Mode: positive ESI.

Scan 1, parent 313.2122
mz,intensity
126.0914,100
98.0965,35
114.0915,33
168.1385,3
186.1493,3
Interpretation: The ion is C16H29N2O4+. tR 356 s.
Assigned peaks: 98.0965 C6H12N+ | 114.0915 C6H12NO+ loss of C10H17NO3 | 126.0914 C7H12NO+ loss of C9H17NO3

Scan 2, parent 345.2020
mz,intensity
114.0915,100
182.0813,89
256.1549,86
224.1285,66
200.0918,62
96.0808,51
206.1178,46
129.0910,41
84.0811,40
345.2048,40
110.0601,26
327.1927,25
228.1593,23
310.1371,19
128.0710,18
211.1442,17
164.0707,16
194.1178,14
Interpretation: Likely formula C16H28N2O6 ([M+H]+, ion C16H29N2O6+). tR 275 s.
Assigned peaks: 84.0811 C5H10N+ | 96.0808 C6H10N+ | 110.0601 C6H8NO+ | 114.0915 C6H12NO+ | 128.0710 C6H10NO2+ | 129.0910 C7H13O2+ | 164.0707 C9H10NO2+ loss of C7H19NO4 | 182.0813 C9H12NO3+ loss of C7H17NO3 | 194.1178 C11H16NO2+ loss of C5H13NO4 | 200.0918 C9H14NO4+ loss of C7H15NO2 | 211.1442 C11H19N2O2+ loss of C5H10O4 | 224.1285 C12H18NO3+ loss of C4H11NO3 | 228.1593 C12H22NO3+ loss of C4H7NO3 | 256.1549 C13H22NO4+ loss of C3H7NO2 | 327.1927 C16H27N2O5+ loss of H2O | 345.2048 C16H29N2O6+ (precursor)

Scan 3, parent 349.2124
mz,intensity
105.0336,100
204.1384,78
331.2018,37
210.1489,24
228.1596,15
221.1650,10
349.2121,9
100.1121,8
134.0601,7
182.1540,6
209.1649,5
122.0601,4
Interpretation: Likely formula C19H28N2O4 ([M+H]+, ion C19H29N2O4+). tR 365 s.
Assigned peaks: 100.1121 C6H14N+ | 105.0336 C7H5O+ | 134.0601 C8H8NO+ | 182.1540 C11H20NO+ loss of C8H9NO3 | 204.1384 C13H18NO+ loss of C6H11NO3 | 209.1649 C12H21N2O+ loss of C7H8O3 | 210.1489 C12H20NO2+ loss of C7H9NO2 | 221.1650 C13H21N2O+ loss of C6H8O3 | 228.1596 C12H22NO3+ loss of C7H7NO | 331.2018 C19H27N2O3+ loss of H2O | 349.2121 C19H29N2O4+ (precursor)
Possible structures for C19H28N2O4 [M+H]+ (probability): O=C(O)CCCCC(=O)NCCCCCCNC(=O)c1ccccc1 (in silico) (0.15) | something else (0.85)

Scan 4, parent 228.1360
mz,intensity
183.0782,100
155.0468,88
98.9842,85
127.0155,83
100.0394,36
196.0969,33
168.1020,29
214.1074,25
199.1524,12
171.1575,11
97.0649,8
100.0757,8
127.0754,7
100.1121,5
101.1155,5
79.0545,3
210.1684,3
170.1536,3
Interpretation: Likely formula C8H19O4P ([M+NH4]+, ion C8H23NO4P+). tR 329 s.
Assigned peaks: 97.0649 C6H9O+ loss of C2H14NO3P | 98.9842 H4O4P+ loss of C8H19N | 127.0155 C2H8O4P+ loss of C6H15N | 155.0468 C4H12O4P+ loss of C4H11N | 183.0782 C6H16O4P+ loss of C2H7N
Possible structures for C8H19O4P [M+NH4]+ (probability): butyl diethyl phosphate, CCCCOP(=O)(OCC)OCC (0.40) | diethyl 2-methylpropyl phosphate, CCOP(=O)(OCC)OCC(C)C (0.03) | something else (0.57)

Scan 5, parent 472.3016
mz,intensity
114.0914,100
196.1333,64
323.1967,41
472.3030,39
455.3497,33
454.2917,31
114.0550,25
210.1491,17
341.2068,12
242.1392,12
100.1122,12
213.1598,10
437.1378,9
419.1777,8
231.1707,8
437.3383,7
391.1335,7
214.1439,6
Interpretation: Likely formula C23H41N3O7 ([M+H]+, ion C23H42N3O7+). tR 286 s.
Assigned peaks: 100.1122 C6H14N+ | 114.0550 C5H8NO2+ | 114.0914 C6H12NO+ | 196.1333 C11H18NO2+ | 210.1491 C12H20NO2+ | 213.1598 C11H21N2O2+ | 214.1439 C11H20NO3+ | 231.1707 C11H23N2O3+ | 242.1392 C12H20NO4+ | 323.1967 C17H27N2O4+ loss of C6H15NO3 | 341.2068 C17H29N2O5+ loss of C6H13NO2 | 454.2917 C23H40N3O6+ loss of H2O | 472.3030 C23H42N3O7+ (precursor)

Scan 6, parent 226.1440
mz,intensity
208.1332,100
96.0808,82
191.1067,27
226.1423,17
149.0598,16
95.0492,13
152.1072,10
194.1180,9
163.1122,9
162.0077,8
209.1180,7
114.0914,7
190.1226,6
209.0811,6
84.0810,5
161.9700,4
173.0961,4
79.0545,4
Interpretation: The ion is C12H20NO3+. tR 344 s.
Assigned peaks: 79.0545 C6H7+ loss of C6H13NO3 | 84.0810 C5H10N+ loss of C7H10O3 | 95.0492 C6H7O+ loss of C6H13NO2 | 96.0808 C6H10N+ loss of C6H10O3 | 114.0914 C6H12NO+ loss of C6H8O2 | 149.0598 C9H9O2+ loss of C3H11NO | 152.1072 C9H14NO+ loss of C3H6O2 | 163.1122 C11H15O+ loss of CH5NO2 | 173.0961 C12H13O+ loss of 2 H2O + NH3 | 190.1226 C12H16NO+ loss of 2 H2O | 191.1067 C12H15O2+ loss of H2O + NH3 | 194.1180 C11H16NO2+ loss of CH4O | 208.1332 C12H18NO2+ loss of H2O | 209.1180 C12H17O3+ loss of NH3 | 226.1423 C12H20NO3+ (precursor)

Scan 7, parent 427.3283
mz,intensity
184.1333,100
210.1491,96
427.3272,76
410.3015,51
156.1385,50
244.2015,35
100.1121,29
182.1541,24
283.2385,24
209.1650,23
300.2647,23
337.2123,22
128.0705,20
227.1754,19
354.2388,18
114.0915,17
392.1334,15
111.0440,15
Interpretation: Likely formula C22H42N4O4 ([M+H]+, ion C22H43N4O4+). tR 313 s.
Assigned peaks: 100.1121 C6H14N+ | 111.0440 C6H7O2+ | 114.0915 C6H12NO+ | 128.0705 C6H10NO2+ | 156.1385 C9H18NO+ | 182.1541 C11H20NO+ | 184.1333 C10H18NO2+ | 209.1650 C12H21N2O+ | 210.1491 C12H20NO2+ | 227.1754 C12H23N2O2+ | 244.2015 C12H26N3O2+ loss of C10H17NO2 | 283.2385 C16H31N2O2+ loss of C6H12N2O2 | 300.2647 C16H34N3O2+ loss of C6H9NO2 | 354.2388 C18H32N3O4+ loss of C4H11N | 410.3015 C22H40N3O4+ loss of NH3 | 427.3272 C22H43N4O4+ (precursor)

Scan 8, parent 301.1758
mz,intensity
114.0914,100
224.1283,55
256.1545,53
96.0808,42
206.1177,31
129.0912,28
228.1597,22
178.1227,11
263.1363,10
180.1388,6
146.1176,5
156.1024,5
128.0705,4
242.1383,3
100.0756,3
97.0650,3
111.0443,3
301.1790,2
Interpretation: The ion is C14H25N2O5+. Class: Fatty Acyls. tR 307 s.
Assigned peaks: 96.0808 C6H10N+ | 114.0914 C6H12NO+ loss of C8H13NO4 | 128.0705 C6H10NO2+ loss of C8H15NO3 | 129.0912 C7H13O2+ loss of C7H12N2O3 | 146.1176 C7H16NO2+ loss of C7H9NO3 | 156.1024 C8H14NO2+ loss of C6H11NO3 | 178.1227 C11H16NO+ loss of C3H9NO4 | 180.1388 C11H18NO+ loss of C3H7NO4 | 206.1177 C12H16NO2+ loss of C2H9NO3 | 224.1283 C12H18NO3+ loss of C2H7NO2 | 228.1597 C12H22NO3+ loss of C2H3NO2 | 256.1545 C13H22NO4+ loss of CH3NO | 301.1790 C14H25N2O5+ (precursor)

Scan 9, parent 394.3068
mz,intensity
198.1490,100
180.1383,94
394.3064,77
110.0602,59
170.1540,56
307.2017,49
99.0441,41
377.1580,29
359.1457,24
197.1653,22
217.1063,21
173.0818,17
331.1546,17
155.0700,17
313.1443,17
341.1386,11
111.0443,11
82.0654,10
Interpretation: The ion is C22H40N3O3+. tR 379 s.
Assigned peaks: 82.0654 C5H8N+ | 99.0441 C5H7O2+ | 110.0602 C6H8NO+ | 111.0443 C6H7O2+ | 155.0700 C8H11O3+ | 170.1540 C10H20NO+ | 180.1383 C11H18NO+ | 197.1653 C11H21N2O+ loss of C11H19NO2 | 198.1490 C11H20NO2+ loss of C11H20N2O | 307.2017 C17H27N2O3+ loss of C5H13N | 394.3064 C22H40N3O3+ (precursor)

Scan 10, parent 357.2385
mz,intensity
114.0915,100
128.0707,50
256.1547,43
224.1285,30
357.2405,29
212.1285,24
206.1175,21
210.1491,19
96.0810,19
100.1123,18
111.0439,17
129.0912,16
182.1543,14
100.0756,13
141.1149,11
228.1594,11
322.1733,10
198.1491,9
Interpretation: Best ion formula, uncertain: C18H33N2O5+. tR 338 s.
Assigned peaks: 96.0810 C6H10N+ | 100.0756 C5H10NO+ | 100.1123 C6H14N+ | 111.0439 C6H7O2+ | 114.0915 C6H12NO+ | 128.0707 C6H10NO2+ | 129.0912 C7H13O2+ | 182.1543 C11H20NO+ loss of C7H13NO4 | 198.1491 C11H20NO2+ loss of C7H13NO3 | 210.1491 C12H20NO2+ loss of C6H13NO3 | 212.1285 C11H18NO3+ loss of C7H15NO2 | 224.1285 C12H18NO3+ loss of C6H15NO2 | 228.1594 C12H22NO3+ loss of C6H11NO2 | 256.1547 C13H22NO4+ loss of C5H11NO | 357.2405 C18H33N2O5+ (precursor)

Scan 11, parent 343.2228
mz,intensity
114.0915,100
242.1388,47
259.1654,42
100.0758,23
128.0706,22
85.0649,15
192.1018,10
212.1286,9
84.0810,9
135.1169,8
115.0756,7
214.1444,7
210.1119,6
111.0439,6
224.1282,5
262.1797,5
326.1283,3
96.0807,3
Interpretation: Likely formula C17H30N2O5 ([M+H]+, ion C17H31N2O5+). tR 278 s.
Assigned peaks: 84.0810 C5H10N+ | 85.0649 C5H9O+ | 100.0758 C5H10NO+ | 111.0439 C6H7O2+ | 114.0915 C6H12NO+ | 115.0756 C6H11O2+ | 128.0706 C6H10NO2+ | 135.1169 C10H15+ | 210.1119 C11H16NO3+ loss of C6H15NO2 | 212.1286 C11H18NO3+ loss of C6H13NO2 | 214.1444 C11H20NO3+ loss of C6H11NO2 | 224.1282 C12H18NO3+ loss of C5H13NO2 | 242.1388 C12H20NO4+ loss of C5H11NO | 259.1654 C12H23N2O4+ loss of C5H8O | 262.1797 C16H24NO2+ loss of CH7NO3

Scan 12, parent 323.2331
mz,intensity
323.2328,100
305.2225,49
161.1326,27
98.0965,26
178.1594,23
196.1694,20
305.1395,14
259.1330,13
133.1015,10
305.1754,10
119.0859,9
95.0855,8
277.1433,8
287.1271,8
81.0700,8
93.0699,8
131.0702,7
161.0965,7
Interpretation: Best ion formula, uncertain: C18H31N2O3+. tR 329 s.
Assigned peaks: 81.0700 C6H9+ | 93.0699 C7H9+ | 95.0855 C7H11+ | 98.0965 C6H12N+ | 119.0859 C9H11+ | 131.0702 C6H11O3+ loss of C12H20N2 | 133.1015 C10H13+ loss of C8H18N2O3 | 161.0965 C11H13O+ loss of C7H18N2O2 | 161.1326 C12H17+ loss of C6H14N2O3 | 178.1594 C12H20N+ loss of C6H11NO3 | 196.1694 C12H22NO+ loss of C6H9NO2 | 305.2225 C18H29N2O2+ loss of H2O | 323.2328 C18H31N2O3+ (precursor)

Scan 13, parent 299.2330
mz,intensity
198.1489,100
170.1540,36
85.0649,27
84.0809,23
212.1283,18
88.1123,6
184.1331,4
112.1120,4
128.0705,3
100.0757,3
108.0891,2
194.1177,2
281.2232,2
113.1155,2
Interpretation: Likely formula C16H30N2O3 ([M+H]+, ion C16H31N2O3+). tR 357 s.
Assigned peaks: 84.0809 C5H10N+ | 85.0649 C5H9O+ | 88.1123 C5H14N+ | 170.1540 C10H20NO+ loss of C6H11NO2 | 198.1489 C11H20NO2+ loss of C5H11NO | 212.1283 C11H18NO3+ loss of C5H13N

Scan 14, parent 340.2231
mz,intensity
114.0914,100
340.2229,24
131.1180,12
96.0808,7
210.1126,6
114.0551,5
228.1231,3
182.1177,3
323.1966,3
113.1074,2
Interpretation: Likely formula C17H29N3O4 ([M+H]+, ion C17H30N3O4+). tR 265 s.
Assigned peaks: 96.0808 C6H10N+ | 114.0551 C5H8NO2+ | 114.0914 C6H12NO+ | 131.1180 C6H15N2O+ | 210.1126 C11H16NO3+ loss of C6H14N2O | 340.2229 C17H30N3O4+ (precursor)

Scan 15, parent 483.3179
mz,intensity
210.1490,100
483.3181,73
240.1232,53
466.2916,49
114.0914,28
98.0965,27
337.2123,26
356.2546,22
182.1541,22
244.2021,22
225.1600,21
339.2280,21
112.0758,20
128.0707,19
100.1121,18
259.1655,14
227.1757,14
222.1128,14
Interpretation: Likely formula C24H42N4O6 ([M+H]+, ion C24H43N4O6+). tR 252 s.
Assigned peaks: 98.0965 C6H12N+ | 100.1121 C6H14N+ | 112.0758 C6H10NO+ | 114.0914 C6H12NO+ | 128.0707 C6H10NO2+ | 182.1541 C11H20NO+ | 210.1490 C12H20NO2+ | 222.1128 C12H16NO3+ | 225.1600 C12H21N2O2+ | 227.1757 C12H23N2O2+ | 240.1232 C12H18NO4+ | 244.2021 C12H26N3O2+ | 259.1655 C12H23N2O4+ | 337.2123 C18H29N2O4+ loss of C6H14N2O2 | 339.2280 C18H31N2O4+ loss of C6H12N2O2 | 356.2546 C18H34N3O4+ loss of C6H9NO2 | 466.2916 C24H40N3O6+ loss of NH3 | 483.3181 C24H43N4O6+ (precursor)

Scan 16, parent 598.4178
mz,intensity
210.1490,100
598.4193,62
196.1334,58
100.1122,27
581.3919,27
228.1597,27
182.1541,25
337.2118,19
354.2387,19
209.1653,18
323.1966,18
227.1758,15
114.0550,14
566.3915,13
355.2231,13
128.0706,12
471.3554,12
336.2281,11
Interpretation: Likely formula C30H55N5O7 ([M+H]+, ion C30H56N5O7+). tR 317 s.
Assigned peaks: 100.1122 C6H14N+ | 114.0550 C5H8NO2+ | 128.0706 C6H10NO2+ | 182.1541 C11H20NO+ | 196.1334 C11H18NO2+ | 209.1653 C12H21N2O+ | 210.1490 C12H20NO2+ | 227.1758 C12H23N2O2+ | 228.1597 C12H22NO3+ | 323.1966 C17H27N2O4+ | 336.2281 C18H30N3O3+ | 337.2118 C18H29N2O4+ | 354.2387 C18H32N3O4+ | 355.2231 C18H31N2O5+ | 471.3554 C24H47N4O5+ loss of C6H9NO2 | 566.3915 C29H52N5O6+ loss of CH4O | 581.3919 C30H53N4O7+ loss of NH3 | 598.4193 C30H56N5O7+ (precursor)

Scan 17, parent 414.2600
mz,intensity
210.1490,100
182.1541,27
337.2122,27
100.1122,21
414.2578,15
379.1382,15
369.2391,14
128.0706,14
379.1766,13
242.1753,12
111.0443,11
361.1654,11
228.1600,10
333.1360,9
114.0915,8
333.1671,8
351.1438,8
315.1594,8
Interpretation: Likely formula C20H35N3O6 ([M+H]+, ion C20H36N3O6+). tR 331 s.
Assigned peaks: 100.1122 C6H14N+ | 111.0443 C6H7O2+ | 114.0915 C6H12NO+ | 128.0706 C6H10NO2+ | 182.1541 C11H20NO+ | 210.1490 C12H20NO2+ | 228.1600 C12H22NO3+ loss of C8H14N2O3 | 242.1753 C13H24NO3+ loss of C7H12N2O3 | 337.2122 C18H29N2O4+ loss of C2H7NO2 | 369.2391 C19H33N2O5+ loss of CH3NO | 414.2578 C20H36N3O6+ (precursor)

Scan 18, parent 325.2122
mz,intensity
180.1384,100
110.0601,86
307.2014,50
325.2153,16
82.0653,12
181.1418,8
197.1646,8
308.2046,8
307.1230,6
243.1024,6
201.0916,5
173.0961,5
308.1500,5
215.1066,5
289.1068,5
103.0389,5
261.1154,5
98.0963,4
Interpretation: The ion is C17H29N2O4+. tR 259 s.
Assigned peaks: 82.0653 C5H8N+ | 98.0963 C6H12N+ | 103.0389 C4H7O3+ | 110.0601 C6H8NO+ | 173.0961 C12H13O+ loss of C5H16N2O3 | 180.1384 C11H18NO+ loss of C6H11NO3 | 197.1646 C11H21N2O+ loss of C6H8O3 | 215.1066 C14H15O2+ loss of C3H14N2O2 | 307.2014 C17H27N2O3+ loss of H2O | 325.2153 C17H29N2O4+ (precursor)

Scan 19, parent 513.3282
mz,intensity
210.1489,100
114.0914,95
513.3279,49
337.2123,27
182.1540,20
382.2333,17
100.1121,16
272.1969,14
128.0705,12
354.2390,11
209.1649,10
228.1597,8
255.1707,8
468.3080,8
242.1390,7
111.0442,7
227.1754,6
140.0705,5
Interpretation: Likely formula C25H44N4O7 ([M+H]+, ion C25H45N4O7+). tR 303 s.
Assigned peaks: 100.1121 C6H14N+ | 111.0442 C6H7O2+ | 114.0914 C6H12NO+ | 128.0705 C6H10NO2+ | 140.0705 C7H10NO2+ | 182.1540 C11H20NO+ | 209.1649 C12H21N2O+ | 210.1489 C12H20NO2+ | 227.1754 C12H23N2O2+ | 228.1597 C12H22NO3+ | 242.1390 C12H20NO4+ | 255.1707 C13H23N2O3+ | 272.1969 C13H26N3O3+ | 337.2123 C18H29N2O4+ loss of C7H16N2O3 | 354.2390 C18H32N3O4+ loss of C7H13NO3 | 382.2333 C19H32N3O5+ loss of C6H13NO2 | 468.3080 C24H42N3O6+ loss of CH3NO | 513.3279 C25H45N4O7+ (precursor)

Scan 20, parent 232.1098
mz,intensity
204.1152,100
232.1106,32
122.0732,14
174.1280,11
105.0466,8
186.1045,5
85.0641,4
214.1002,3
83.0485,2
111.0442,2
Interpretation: The ion is C11H19ClNO2+. tR 294 s.
Assigned peaks: 85.0641 C5H9O+ loss of C6H10ClNO | 105.0466 C5H10Cl+ loss of C6H9NO2 | 122.0732 C5H13ClN+ loss of C6H6O2 | 186.1045 C10H17ClN+ loss of CH2O2 | 204.1152 C10H19ClNO+ loss of CO | 232.1106 C11H19ClNO2+ (precursor)

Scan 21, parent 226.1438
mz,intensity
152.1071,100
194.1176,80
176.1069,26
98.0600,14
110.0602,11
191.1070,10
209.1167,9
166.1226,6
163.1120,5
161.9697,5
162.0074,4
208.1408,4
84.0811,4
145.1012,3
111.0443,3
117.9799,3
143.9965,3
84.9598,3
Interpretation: The ion is C12H20NO3+. tR 376 s.
Assigned peaks: 98.0600 C5H8NO+ loss of C7H12O2 | 110.0602 C6H8NO+ loss of C6H12O2 | 152.1071 C9H14NO+ loss of C3H6O2 | 163.1120 C11H15O+ loss of CH5NO2 | 166.1226 C10H16NO+ loss of C2H4O2 | 176.1069 C11H14NO+ loss of CH6O2 | 191.1070 C12H15O2+ loss of H2O + NH3 | 194.1176 C11H16NO2+ loss of CH4O | 209.1167 C12H17O3+ loss of NH3

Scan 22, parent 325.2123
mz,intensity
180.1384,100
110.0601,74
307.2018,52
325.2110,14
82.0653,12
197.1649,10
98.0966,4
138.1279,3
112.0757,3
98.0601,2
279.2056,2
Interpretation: The ion is C17H29N2O4+. tR 324 s.
Assigned peaks: 82.0653 C5H8N+ | 98.0966 C6H12N+ | 110.0601 C6H8NO+ | 180.1384 C11H18NO+ loss of C6H11NO3 | 197.1649 C11H21N2O+ loss of C6H8O3 | 307.2018 C17H27N2O3+ loss of H2O | 325.2110 C17H29N2O4+ (precursor)

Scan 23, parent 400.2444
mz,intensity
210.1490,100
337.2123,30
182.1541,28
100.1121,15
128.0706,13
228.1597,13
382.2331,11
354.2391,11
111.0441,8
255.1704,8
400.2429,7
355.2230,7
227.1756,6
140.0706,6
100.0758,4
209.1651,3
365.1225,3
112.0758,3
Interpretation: Likely formula C19H33N3O6 ([M+H]+, ion C19H34N3O6+). tR 276 s.
Assigned peaks: 100.1121 C6H14N+ | 111.0441 C6H7O2+ | 128.0706 C6H10NO2+ | 140.0706 C7H10NO2+ | 182.1541 C11H20NO+ | 210.1490 C12H20NO2+ loss of C7H14N2O4 | 227.1756 C12H23N2O2+ loss of C7H11NO4 | 228.1597 C12H22NO3+ loss of C7H12N2O3 | 255.1704 C13H23N2O3+ loss of C6H11NO3 | 337.2123 C18H29N2O4+ loss of CH5NO2 | 354.2391 C18H32N3O4+ loss of CH2O2 | 355.2230 C18H31N2O5+ loss of CH3NO | 382.2331 C19H32N3O5+ loss of H2O | 400.2429 C19H34N3O6+ (precursor)

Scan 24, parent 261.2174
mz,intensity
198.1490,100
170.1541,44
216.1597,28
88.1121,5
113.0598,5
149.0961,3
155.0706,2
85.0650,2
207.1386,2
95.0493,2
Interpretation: The ion is C13H29N2O3+. tR 350 s.
Assigned peaks: 88.1121 C5H14N+ loss of C8H15NO3 | 113.0598 C6H9O2+ loss of C7H20N2O | 170.1541 C10H20NO+ loss of C3H9NO2 | 198.1490 C11H20NO2+ loss of C2H9NO | 216.1597 C11H22NO3+ loss of C2H7N

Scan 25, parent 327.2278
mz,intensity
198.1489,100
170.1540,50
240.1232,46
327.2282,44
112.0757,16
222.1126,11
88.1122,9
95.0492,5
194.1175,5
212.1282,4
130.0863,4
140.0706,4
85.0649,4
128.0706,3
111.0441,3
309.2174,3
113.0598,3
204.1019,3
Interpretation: The ion is C17H31N2O4+. tR 352 s.
Assigned peaks: 88.1122 C5H14N+ | 95.0492 C6H7O+ | 112.0757 C6H10NO+ | 170.1540 C10H20NO+ loss of C7H11NO3 | 194.1175 C11H16NO2+ loss of C6H15NO2 | 198.1489 C11H20NO2+ loss of C6H11NO2 | 240.1232 C12H18NO4+ loss of C5H13N | 327.2282 C17H31N2O4+ (precursor)

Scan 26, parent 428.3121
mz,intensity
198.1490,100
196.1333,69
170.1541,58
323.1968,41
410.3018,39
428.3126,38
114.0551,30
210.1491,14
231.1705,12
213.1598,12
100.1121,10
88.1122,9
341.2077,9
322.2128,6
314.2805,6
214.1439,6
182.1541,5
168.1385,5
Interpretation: Likely formula C22H41N3O5 ([M+H]+, ion C22H42N3O5+). Class: Fatty Acyls. tR 372 s.
Assigned peaks: 88.1122 C5H14N+ | 100.1121 C6H14N+ | 114.0551 C5H8NO2+ | 168.1385 C10H18NO+ | 170.1541 C10H20NO+ | 182.1541 C11H20NO+ | 196.1333 C11H18NO2+ | 198.1490 C11H20NO2+ | 210.1491 C12H20NO2+ | 213.1598 C11H21N2O2+ | 214.1439 C11H20NO3+ | 231.1705 C11H23N2O3+ loss of C11H19NO2 | 314.2805 C17H36N3O2+ loss of C5H6O3 | 341.2077 C17H29N2O5+ loss of C5H13N | 410.3018 C22H40N3O4+ loss of H2O | 428.3126 C22H42N3O5+ (precursor)

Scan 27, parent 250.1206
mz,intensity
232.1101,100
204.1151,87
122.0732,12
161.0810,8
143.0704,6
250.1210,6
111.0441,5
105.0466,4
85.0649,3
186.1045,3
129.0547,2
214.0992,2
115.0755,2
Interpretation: Likely formula C11H20ClNO3 ([M+H]+, ion C11H21ClNO3+). tR 347 s.
Assigned peaks: 111.0441 C6H7O2+ loss of C5H14ClNO | 122.0732 C5H13ClN+ loss of C6H8O3 | 143.0704 C7H11O3+ loss of C4H10ClN | 204.1151 C10H19ClNO+ loss of CH2O2 | 232.1101 C11H19ClNO2+ loss of H2O | 250.1210 C11H21ClNO3+ (precursor)
Possible structures for C11H20ClNO3 [M+H]+ (probability): O=C(O)CCCCC(=O)NCCCCCCl (in silico) (0.21) | something else (0.79)

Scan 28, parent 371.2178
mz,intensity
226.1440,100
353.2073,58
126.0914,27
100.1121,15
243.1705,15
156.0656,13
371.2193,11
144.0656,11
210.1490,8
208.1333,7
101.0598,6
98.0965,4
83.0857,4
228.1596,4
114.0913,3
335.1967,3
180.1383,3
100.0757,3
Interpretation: Likely formula C18H30N2O6 ([M+H]+, ion C18H31N2O6+). tR 261 s.
Assigned peaks: 83.0857 C6H11+ | 98.0965 C6H12N+ | 100.1121 C6H14N+ | 101.0598 C5H9O2+ | 126.0914 C7H12NO+ | 144.0656 C6H10NO3+ | 156.0656 C7H10NO3+ | 208.1333 C12H18NO2+ loss of C6H13NO4 | 210.1490 C12H20NO2+ loss of C6H11NO4 | 226.1440 C12H20NO3+ loss of C6H11NO3 | 243.1705 C12H23N2O3+ loss of C6H8O3 | 353.2073 C18H29N2O5+ loss of H2O | 371.2193 C18H31N2O6+ (precursor)

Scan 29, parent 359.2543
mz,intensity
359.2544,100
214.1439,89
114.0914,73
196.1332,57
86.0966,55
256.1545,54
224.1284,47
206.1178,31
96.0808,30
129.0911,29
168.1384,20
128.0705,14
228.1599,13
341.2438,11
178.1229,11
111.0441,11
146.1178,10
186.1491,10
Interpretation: Likely formula C18H34N2O5 ([M+H]+, ion C18H35N2O5+). tR 305 s.
Assigned peaks: 86.0966 C5H12N+ | 96.0808 C6H10N+ | 111.0441 C6H7O2+ | 114.0914 C6H12NO+ | 128.0705 C6H10NO2+ | 129.0911 C7H13O2+ | 146.1178 C7H16NO2+ | 168.1384 C10H18NO+ loss of C8H17NO4 | 178.1229 C11H16NO+ loss of C7H19NO4 | 186.1491 C10H20NO2+ loss of C8H15NO3 | 196.1332 C11H18NO2+ loss of C7H17NO3 | 214.1439 C11H20NO3+ loss of C7H15NO2 | 228.1599 C12H22NO3+ loss of C6H13NO2 | 256.1545 C13H22NO4+ loss of C5H13NO | 341.2438 C18H33N2O4+ loss of H2O | 359.2544 C18H35N2O5+ (precursor)

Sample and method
Source given for the study: environmental samples
Mass spectrometer: Q Exactive
Sample: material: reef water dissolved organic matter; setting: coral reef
Title: Moorea2021 Diel PearlJam Recharge
